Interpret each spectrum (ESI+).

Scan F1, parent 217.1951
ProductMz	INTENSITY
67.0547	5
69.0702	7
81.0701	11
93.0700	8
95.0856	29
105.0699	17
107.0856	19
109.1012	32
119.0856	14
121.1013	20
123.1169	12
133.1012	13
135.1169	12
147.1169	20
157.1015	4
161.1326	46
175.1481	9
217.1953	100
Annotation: Ion formula C16H25+; adduct and structure open. Estimated probability 1.00. tR 8.0 min.
Annotated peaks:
- 67.0547 C5H7+
- 69.0702 C5H9+
- 81.0701 C6H9+
- 93.0700 C7H9+
- 95.0856 C7H11+
- 105.0699 C8H9+
- 107.0856 C8H11+
- 109.1012 C8H13+
- 119.0856 C9H11+
- 123.1169 C9H15+
- 161.1326 C12H17+
- 175.1481 C13H19+
- 217.1953 C16H25+ precursor

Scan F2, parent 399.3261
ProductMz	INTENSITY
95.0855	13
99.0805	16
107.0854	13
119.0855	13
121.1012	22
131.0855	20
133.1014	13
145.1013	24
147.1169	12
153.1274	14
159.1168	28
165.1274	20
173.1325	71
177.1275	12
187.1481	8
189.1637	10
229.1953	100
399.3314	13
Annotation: Ion formula C27H43O2+; adduct and structure open. Estimated probability 0.99. tR 8.1 min.
Annotated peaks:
- 95.0855 C7H11+
- 99.0805 C6H11O+
- 107.0854 C8H11+
- 119.0855 C9H11+
- 153.1274 C10H17O+
- 165.1274 C11H17O+
- 177.1275 C12H17O+
- 187.1481 C14H19+
- 189.1637 C14H21+
- 229.1953 C17H25+

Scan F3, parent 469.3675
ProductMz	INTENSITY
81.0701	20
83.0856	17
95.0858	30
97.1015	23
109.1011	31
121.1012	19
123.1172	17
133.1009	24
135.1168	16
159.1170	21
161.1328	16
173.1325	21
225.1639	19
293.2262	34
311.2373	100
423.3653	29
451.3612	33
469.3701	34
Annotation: Ion formula C31H49O3+; adduct and structure open. Estimated probability 1.00. tR 8.2 min.
Annotated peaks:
- 81.0701 C6H9+
- 83.0856 C6H11+
- 95.0858 C7H11+
- 97.1015 C7H13+
- 109.1011 C8H13+
- 123.1172 C9H15+
- 161.1328 C12H17+
- 225.1639 C17H21+
- 293.2262 C22H29+
- 311.2373 C22H31O+
- 469.3701 C31H49O3+ precursor

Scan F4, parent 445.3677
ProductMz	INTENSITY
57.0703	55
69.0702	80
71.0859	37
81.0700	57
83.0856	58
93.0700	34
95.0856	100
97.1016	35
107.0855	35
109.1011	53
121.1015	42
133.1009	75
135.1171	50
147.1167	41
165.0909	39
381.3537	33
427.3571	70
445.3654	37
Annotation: C29H49O3+; most likely C29H48O3 as [M+H]+. No structure assigned. Estimated probability 0.70. tR 8.3 min.
Ranked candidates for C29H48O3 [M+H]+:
- b-hydroxy-4b-methyl-5a-cholest-7-ene-4a-carboxylate, CC(C)CCCC(C)C1CCC2C3=CCC4C(C)(CCC(O)C4(C)C(=O)O)C3CCC21C, p=0.09
- CCC(CCC(C)C1CCC2C3COC(=O)C4CC5OC5CC4(C)C3CCC12C)C(C)C, p=0.04
- none of these, p=0.87
Annotated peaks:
- 57.0703 C4H9+
- 69.0702 C5H9+
- 71.0859 C5H11+
- 81.0700 C6H9+
- 83.0856 C6H11+
- 93.0700 C7H9+
- 95.0856 C7H11+
- 97.1016 C7H13+
- 107.0855 C8H11+
- 109.1011 C8H13+
- 165.0909 C10H13O2+
- 427.3571 C29H47O2+
- 445.3654 C29H49O3+ precursor

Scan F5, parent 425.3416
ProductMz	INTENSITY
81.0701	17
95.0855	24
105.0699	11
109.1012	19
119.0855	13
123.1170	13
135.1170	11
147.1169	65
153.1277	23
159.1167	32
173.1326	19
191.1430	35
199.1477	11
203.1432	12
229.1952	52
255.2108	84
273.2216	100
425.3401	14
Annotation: Ion formula C29H45O2+; adduct and structure open. Class: Steroids and steroid derivatives. Estimated probability 0.98. tR 8.4 min.
Annotated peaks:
- 81.0701 C6H9+
- 95.0855 C7H11+
- 105.0699 C8H9+
- 109.1012 C8H13+
- 119.0855 C9H11+
- 123.1170 C9H15+
- 153.1277 C10H17O+
- 191.1430 C13H19O+
- 199.1477 C15H19+
- 203.1432 C14H19O+
- 229.1952 C17H25+
- 255.2108 C19H27+
- 273.2216 C19H29O+
- 425.3401 C29H45O2+ precursor

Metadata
Source given for the study: environmental samples
Acquired on: Q Exactive
Preparation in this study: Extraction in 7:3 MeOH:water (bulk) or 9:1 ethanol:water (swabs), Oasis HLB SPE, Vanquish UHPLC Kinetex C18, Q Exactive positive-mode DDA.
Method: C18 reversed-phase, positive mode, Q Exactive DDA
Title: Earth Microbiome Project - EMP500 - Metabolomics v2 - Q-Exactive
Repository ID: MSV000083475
